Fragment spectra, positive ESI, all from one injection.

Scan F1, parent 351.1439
87.044:13[C4H7O2+] 167.070:17[C9H11O3+] 167.086:7[C13H11+] 179.086:7[C14H11+] 181.101:8[C14H13+] 193.086:10[C11H13O3+] 195.081:10 196.088:17[C14H12O+•] 197.097:8[C14H13O+] 199.112:10[C14H15O+] 204.078:11[C12H12O3+•] 205.086:15[C12H13O3+] 209.096:22[C15H13O+] 211.112:18[C15H15O+] 221.097:8[C16H13O+] 224.083:15[C15H12O2+•] 225.091:12[C15H13O2+] 227.107:16[C15H15O2+] 237.091:12[C16H13O2+] 239.107:95[C16H15O2+] 255.101:33[C16H15O3+ loss of C2H8O4] 265.087:7[C17H13O3+ loss of CH10O4] 283.097:100[C17H15O4+ loss of CH8O3] 300.100:7 303.122:22[C17H19O5+ loss of CH4O2] 315.123:83[C18H19O5+ loss of 2 H2O] 333.134:29[C18H21O6+ loss of H2O] 351.141:22[C18H23O7+ (precursor)]
What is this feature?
Best ion formula, uncertain: C18H23O7+. This ion alone may not settle the call. (p = 0.57). Eluted at 142 s.

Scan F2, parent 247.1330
85.040:22 93.070:16[C7H9+] 95.049:41[C6H7O+] 105.070:24[C8H9+] 119.086:30[C9H11+] 123.080:36[C8H11O+] 131.086:35[C10H11+] 135.080:16[C9H11O+] 143.086:17[C11H11+] 145.101:37[C11H13+] 157.101:14[C12H13+ loss of C3H6O3] 158.073:16[C11H10O+•] 159.081:40[C11H11O+ loss of C4H8O2] 159.117:27[C12H15+ loss of C3H4O3] 161.096:16[C11H13O+ loss of C4H6O2] 171.117:15[C13H15+ loss of C2H4O3] 172.088:15[C12H12O+•] 173.096:15[C12H13O+ loss of C3H6O2] 173.133:24[C13H17+ loss of C2H2O3] 183.117:19[C14H15+ loss of CH2O2 + H2O] 187.112:37[C13H15O+ loss of C2H4O2] 189.091:21[C12H13O2+ loss of C3H6O] 199.112:71[C14H15O+ loss of CH4O2] 201.127:36[C14H17O+ loss of CH2O2] 211.112:32[C15H15O+ loss of 2 H2O] 217.123:22[C14H17O2+ loss of CH2O] 229.123:37[C15H17O2+ loss of H2O] 247.133:100[C15H19O3+ (precursor)]
Best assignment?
Ion formula C15H19O3+; adduct and structure open. (p = 1.00). Eluted at 144 s.

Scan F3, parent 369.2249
167.070:1[C9H11O3+] 309.168:5[C15H26NaO5+ loss of C3H8O] 351.177:5 351.215:10[C18H32NaO5+ loss of H2O] 369.226:100[C18H34NaO6+ (precursor)]
Best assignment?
Ion formula C18H34NaO6+; adduct and structure open. (p = 0.95). Eluted at 144 s.

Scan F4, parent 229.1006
67.055:3 109.101:5[C8H13+] 113.017:33[C4H5N2S+] 134.096:4[C9H12N+ loss of CH5NO2S] 169.068:3 193.080:4 211.090:91[C10H15N2OS+ loss of H2O] 229.101:100[C10H17N2O2S+ (precursor)]
Best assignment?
Ion C10H17N2O2S+, likely [M+H]+ of C10H16N2O2S; structure open. (p = 0.99). Eluted at 145 s.
Structure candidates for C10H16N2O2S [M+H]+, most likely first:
Nc1nc(CCCCCCC(=O)O)cs1 (in silico) 12%
none of these 88%

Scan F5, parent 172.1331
56.050:32[C3H6N+] 67.055:13[C5H7+] 69.070:15[C5H9+] 91.054:6[C7H7+ loss of C2H11NO2] 93.070:6[C7H9+ loss of C2H9NO2] 95.086:9[C7H11+ loss of C2H7NO2] 109.101:40[C8H13+ loss of CH5NO2] 111.117:5[C8H15+ loss of CH3NO2] 119.086:10[C9H11+ loss of 2 H2O + NH3] 136.112:7[C9H14N+ loss of 2 H2O] 137.096:11[C9H13O+ loss of H2O + NH3] 154.123:100[C9H16NO+ loss of H2O] 172.133:32[C9H18NO2+ (precursor)]
Which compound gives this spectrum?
Ion C9H18NO2+, likely [M+H]+ of C9H17NO2; structure open. (p = 0.76). Eluted at 145 s.

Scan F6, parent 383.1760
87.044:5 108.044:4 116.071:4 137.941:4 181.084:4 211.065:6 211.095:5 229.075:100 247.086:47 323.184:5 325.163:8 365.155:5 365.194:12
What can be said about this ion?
No confident match or formula. Eluted at 147 s.

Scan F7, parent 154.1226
55.055:3[C4H7+ loss of C5H9NO] 56.050:60[C3H6N+ loss of C6H10O] 67.055:17[C5H7+ loss of C4H9NO] 69.070:11[C5H9+ loss of C4H7NO] 70.065:2[C4H8N+ loss of C5H8O] 81.070:3[C6H9+ loss of C3H7NO] 91.054:11[C7H7+ loss of C2H9NO] 93.070:9[C7H9+ loss of C2H7NO] 95.049:3[C6H7O+ loss of C3H9N] 95.086:6[C7H11+ loss of C2H5NO] 109.101:23[C8H13+ loss of CH3NO] 110.096:2[C7H12N+ loss of C2H4O] 111.081:3[C7H11O+ loss of C2H5N] 111.117:2 119.086:9[C9H11+ loss of H2O + NH3] 125.096:2 136.112:7[C9H14N+ loss of H2O] 137.096:8[C9H13O+ loss of NH3] 154.123:100[C9H16NO+ (precursor)]
Which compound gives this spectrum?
Ion formula C9H16NO+; adduct and structure open. (p = 1.00). Eluted at 148 s.

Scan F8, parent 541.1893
74.914:2 79.869:2 185.042:9[C6H10NaO5+] 234.086:20[C11H15NaO4+•] 235.094:6[C11H16NaO4+] 264.841:3 329.085:15[C12H18NaO9+] 397.147:4[C17H26NaO9+] 479.190:7[C22H32NaO10+ loss of CH2O3] 481.168:6[C21H30NaO11+ loss of C2H4O2] 541.190:100[C23H34NaO13+ (precursor)]
What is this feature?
Ion C23H34NaO13+, likely [M+Na]+ of C23H34O13; structure open. (p = 0.98). Eluted at 148 s.
Structure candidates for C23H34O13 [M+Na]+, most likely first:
COc1cc(CCCO)cc(OC)c1OC1OC(COC(=O)CC(C)(O)CC(=O)O)C(O)C(O)C1O (in silico) 21%
none of these 79%

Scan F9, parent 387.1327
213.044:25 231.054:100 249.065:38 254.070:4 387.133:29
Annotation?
No confident match or formula. Eluted at 150 s.

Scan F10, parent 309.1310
219.063:2[C10H12NaO4+ loss of C4H10O2] 234.087:37[C11H15NaO4+•] 251.126:4[C12H20NaO4+ loss of C2H2O2] 278.112:1 279.121:2[C13H20NaO5+ loss of CH2O] 291.121:1 291.157:2 309.131:100[C14H22NaO6+ (precursor)]
Best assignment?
Ion C14H22NaO6+, likely [M+Na]+ of C14H22O6; structure open. (p = 0.93). Eluted at 151 s.
Structure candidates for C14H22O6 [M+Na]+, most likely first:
COc1cc(CCCO)cc(OC)c1OC(CO)CO 48%
none of these 52%

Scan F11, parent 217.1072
55.018:5[C3H3O+] 55.055:64[C4H7+] 57.034:26[C3H5O+] 67.055:13[C5H7+] 69.034:6[C4H5O+] 69.070:14[C5H9+] 79.054:29[C6H7+] 81.070:19[C6H9+] 83.049:18[C5H7O+] 83.086:37[C6H11+] 85.065:4 87.044:4 89.023:4 89.060:7[C4H9O2+] 97.101:100[C7H13+] 101.060:9[C5H9O2+] 107.086:40[C8H11+] 111.044:35[C6H7O2+] 125.096:48[C8H13O+ loss of C2H4O4] 127.075:7[C7H11O2+ loss of C3H6O3] 129.055:11[C6H9O3+ loss of C4H8O2] 143.107:6[C8H15O2+ loss of C2H2O3] 155.070:78[C8H11O3+ loss of C2H6O2] 157.101:4 173.081:32[C8H13O4+ loss of C2H4O] 199.063:11 199.096:5[C10H15O4+ loss of H2O] 217.106:57[C10H17O5+ (precursor)]
What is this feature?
Best ion formula, uncertain: C10H17O5+. (p = 0.76). Eluted at 152 s.
Structure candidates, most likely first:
Lactone G (AA-DEG), O=C1CCCCC(=O)OCCOCCO1 as [M+H]+ 9%
bis(2-hydroxyethyl) hexanedioate, O=C(CCCCC(=O)OCCO)OCCO as [M+H-H2O]+ 4%
none of these 87%

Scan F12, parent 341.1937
81.974:1 150.983:2 267.157:23[C13H24NaO4+ loss of C3H6O2] 323.184:5[C16H28NaO5+ loss of H2O] 341.194:100[C16H30NaO6+ (precursor)]
What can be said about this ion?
Ion formula C16H30NaO6+; adduct and structure open. (p = 0.98). Eluted at 155 s.
Structure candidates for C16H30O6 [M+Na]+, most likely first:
CCC1CC(C)(CC(C(C)O)C(O)CC(=O)OC)OC1OC (in silico) 10%
none of these 90%

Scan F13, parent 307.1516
71.049:1[C4H7O+] 85.029:2[C4H5O2+] 87.044:1[C4H7O2+] 97.065:1 99.044:1[C5H7O2+] 103.039:1[C4H7O3+] 127.039:2[C6H7O3+] 148.854:1 181.050:2[C9H9O4+] 202.798:1 249.110:25[C12H18NaO4+ loss of C3H6O] 263.874:1 289.142:4[C15H22NaO4+ loss of H2O] 289.177:1 307.151:100[C15H24NaO5+ (precursor)]
What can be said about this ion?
Ion C15H24NaO5+, likely [M+Na]+ of C15H24O5; structure open. (p = 0.96). Eluted at 156 s.

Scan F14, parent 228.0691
67.055:2[C5H7+] 79.055:9[C6H7+] 81.070:4[C6H9+] 91.054:4[C7H7+] 93.070:2[C7H9+] 95.049:1[C6H7O+] 95.086:5[C7H11+] 97.011:18[C5H5S+] 99.026:3[C5H7S+] 105.070:30[C8H9+] 107.086:4[C8H11+] 109.028:2[C6H5O2+] 109.065:5[C7H9O+] 111.026:6[C6H7S+] 115.021:4[C5H7OS+] 123.080:11[C8H11O+] 125.006:7[C6H5OS+] 125.042:9[C7H9S+] 131.016:5[C5H7O2S+ loss of C5H7NO] 133.065:8[C9H9O+ loss of CH5NO2S] 139.058:18[C8H11S+ loss of C2H3NO3] 141.001:2[C6H5O2S+ loss of C4H9NO] 143.016:6[C6H7O2S+ loss of C4H7NO] 151.076:5[C9H11O2+ loss of CH3NOS] 157.068:6[C8H13OS+ loss of C2HNO2] 167.053:10[C9H11OS+ loss of CH3NO2] 185.063:3[C9H13O2S+ loss of HNCO] 228.069:100[C10H14NO3S+ (precursor)]
What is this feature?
Best ion formula, uncertain: C10H14NO3S+. (p = 0.76). Eluted at 156 s.

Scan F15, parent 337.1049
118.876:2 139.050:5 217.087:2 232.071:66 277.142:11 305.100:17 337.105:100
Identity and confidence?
No annotation. Eluted at 157 s.

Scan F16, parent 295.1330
69.034:12[C4H5O+] 71.050:14[C4H7O+] 81.034:10[C5H5O+] 81.070:10[C6H9+] 95.086:9[C7H11+] 109.028:10[C6H5O2+] 121.101:13[C9H13+] 125.060:32[C7H9O2+] 127.112:23 139.050:11 151.039:60[C8H7O3+] 163.112:15[C11H15O+] 181.123:11 191.107:19[C12H15O2+] 199.076:26[C13H11O2+ loss of C6H8O] 207.081:9[C15H11O+ loss of C4H8O2] 209.117:85 211.076:100[C14H11O2+ loss of C5H8O] 219.080:10[C16H11O+ loss of C3H8O2] 225.091:10[C15H13O2+ loss of C4H6O] 235.076:37[C16H11O2+ loss of C3H8O] 237.091:83[C16H13O2+ loss of C3H6O] 248.084:9 249.092:31[C17H13O2+ loss of C2H6O] 249.127:9[C18H17O+ loss of CH2O2] 253.087:63[C16H13O3+ loss of C3H6] 259.111:22[C19H15O+ loss of 2 H2O] 277.122:96[C19H17O2+ loss of H2O]
Best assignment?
Ion formula C19H19O3+; adduct and structure open. (p = 1.00). Eluted at 158 s.

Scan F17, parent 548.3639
87.044:9[C4H7O2+] 89.060:100[C4H9O2+] 131.070:4 133.086:67[C6H13O3+] 177.112:21[C8H17O4+] 503.306:8[C22H47O12+ loss of C2H7N] 548.362:4[C24H54NO12+ (precursor)]
Best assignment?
Ion C24H54NO12+, likely [M+NH4]+ of C24H50O12; structure open. (p = 0.95). Eluted at 159 s.
Structure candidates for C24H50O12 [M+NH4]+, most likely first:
CCOCCOCCOCCOCCOCCOCCOCCOCCOCCOCCOCCO (in silico) 13%
none of these 87%

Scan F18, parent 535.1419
59.050:5[C3H7O+] 87.044:33[C4H7O2+] 88.047:4 89.060:100[C4H9O2+] 90.063:6 103.039:100[C4H7O3+] 103.076:5[C5H11O2+] 104.043:13 131.070:10[C6H11O3+] 133.086:56[C6H13O3+] 134.089:10 140.909:3 147.066:12[C6H11O4+] 164.066:3 175.097:5[C8H15O4+] 177.113:16[C8H17O4+] 192.040:42[C8H9NaO4+•] 193.047:8[C8H10NaO4+] 205.047:4[C9H10NaO4+] 372.123:4 535.142:51[C23H28NaO13+ (precursor)]
Which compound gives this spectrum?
Ion C23H28NaO13+, likely [M+Na]+ of C23H28O13; structure open. (p = 0.98). Eluted at 159 s.
Structure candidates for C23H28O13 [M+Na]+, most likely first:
COc1cc(OC2OC(COC(=O)c3cc(OC)c(O)c(OC)c3)C(O)C(O)C2O)cc(OC)c1O (in silico) 15%
COc1cc(C(=O)OCC2OC(Oc3c(OC)cc(O)cc3OC)C(O)C(O)C2O)cc(OC)c1O 3%
COc1cc(C(=O)OCC2OC(Oc3cc(O)c(OC)c(OC)c3)C(O)C(O)C2O)cc(OC)c1O 3%
none of these 79%

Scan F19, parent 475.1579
87.045:3[C4H7O2+] 141.086:2 203.068:3[C10H12NaO3+] 205.048:5[C9H10NaO4+] 218.056:5[C10H11NaO4+•] 248.066:12[C11H13NaO5+•] 249.075:4[C11H14NaO5+] 250.080:5[C11H15NaO5+•] 256.260:3 445.147:14[C21H26NaO9+ loss of CH2O] 475.159:100[C22H28NaO10+ (precursor)]
Best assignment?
Ion C22H28NaO10+, likely [M+Na]+ of C22H28O10; structure open. (p = 0.98). Eluted at 160 s.
Structure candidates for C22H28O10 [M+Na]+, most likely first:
COc1cc(C(O)C(CO)Oc2c(OC)cc(C(=O)CCO)cc2OC)cc(OC)c1O (in silico) 11%
COc1cc(C(O)C(CO)Oc2c(OC)cc(C3OC3CO)cc2OC)cc(OC)c1O (in silico) 3%
none of these 86%

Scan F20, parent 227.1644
67.055:11[C5H7+] 69.034:21[C4H5O+] 71.050:31[C4H7O+] 81.070:10[C6H9+] 85.065:9[C5H9O+] 93.070:19[C7H9+] 95.086:15[C7H11+] 97.065:10[C6H9O+] 97.101:24[C7H13+] 99.044:13[C5H7O2+] 99.081:40[C6H11O+] 107.086:19[C8H11+] 109.065:9[C7H9O+] 109.101:61[C8H13+] 121.101:15[C9H13+] 123.081:35[C8H11O+] 123.117:12[C9H15+] 125.096:100[C8H13O+] 127.076:20[C7H11O2+] 127.112:17[C8H15O+] 133.101:15[C10H13+ loss of C3H10O3] 149.133:17[C11H17+ loss of C2H6O3] 151.112:96[C10H15O+ loss of C3H8O2] 169.122:22[C10H17O2+ loss of C3H6O] 173.133:20[C13H17+ loss of 3 H2O] 189.112:15 191.143:29[C13H19O+ loss of 2 H2O] 209.154:55[C13H21O2+ loss of H2O]
What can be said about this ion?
Ion C13H23O3+, likely [M+H]+ of C13H22O3; structure open. (p = 0.88). Eluted at 164 s.
Structure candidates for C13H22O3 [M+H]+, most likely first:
6,6-dimethyl-2,5,10-undecanetrione, CC(=O)CCCC(C)(C)C(=O)CCC(C)=O 16%
none of these 84%

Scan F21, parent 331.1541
91.054:6[C7H7+] 95.049:5[C6H7O+] 119.049:8[C8H7O+] 129.070:6[C10H9+] 137.060:51[C8H9O2+] 149.060:17[C9H9O2+] 151.076:100[C9H11O2+] 157.065:12[C11H9O+] 161.060:10[C10H9O2+] 163.075:24[C10H11O2+] 165.091:6[C10H13O2+] 175.076:4[C11H11O2+] 189.091:34[C12H13O2+] 195.081:12[C14H11O+] 207.102:5[C12H15O3+] 221.060:5 221.097:9[C16H13O+] 223.075:7 227.107:27[C15H15O2+] 249.092:5[C17H13O2+ loss of C2H10O3] 253.087:12[C16H13O3+ loss of C3H10O2] 253.123:15[C17H17O2+ loss of C2H6O3] 255.102:29[C16H15O3+ loss of C3H8O2] 267.101:5[C17H15O3+ loss of C2H8O2] 281.118:4[C18H17O3+ loss of CH6O2] 285.112:19[C17H17O4+ loss of C2H6O] 287.128:31[C17H19O4+ loss of C2H4O] 313.143:10[C19H21O4+ loss of H2O]
What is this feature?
Ion formula C19H23O5+; adduct and structure open. (p = 1.00). Eluted at 164 s.

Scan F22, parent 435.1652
69.034:4 107.049:10[C7H7O+] 125.060:5[C7H9O2+] 127.039:7[C6H7O3+] 137.060:4 145.065:5[C10H9O+] 149.059:3 159.081:7[C11H11O+] 161.060:4[C10H9O2+] 167.071:57[C9H11O3+] 173.059:4 181.050:100[C9H9O4+] 187.076:9[C12H11O2+] 189.055:5[C11H9O3+] 193.088:4 201.055:4 205.086:5[C12H13O3+] 209.081:4 218.057:6 221.081:12[C12H13O4+] 233.081:85[C13H13O4+] 235.097:5[C13H15O4+] 263.091:15[C14H15O5+] 352.087:3 355.118:5[C20H19O6+ loss of C2H8O3] 387.145:8[C21H23O7+ loss of CH4O2] 399.141:5 417.155:35[C22H25O8+ loss of H2O]
What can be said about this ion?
Ion C22H27O9+, likely [M+H]+ of C22H26O9; structure open. (p = 0.97). Eluted at 165 s.
Structure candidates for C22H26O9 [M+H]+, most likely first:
Ciwujiatone, COc1cc(C(=O)C2COC(c3cc(OC)c(O)c(OC)c3)C2CO)cc(OC)c1O 45%
COc1cc(C2OCC3C2COC3(O)c2cc(OC)c(O)c(OC)c2)cc(OC)c1O (in silico) 3%
none of these 52%

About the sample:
Organism or sample type: Homo sapiens
Instrument: Q Exactive
Time: day 13
Clinical group: Staphylococcus aureus device infection
Extract: ethanol-water (1:1)
Treatment: bacteriophage therapy with antibiotics
Material: skin swab
Method: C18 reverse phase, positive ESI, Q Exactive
Title: Bacteriophage
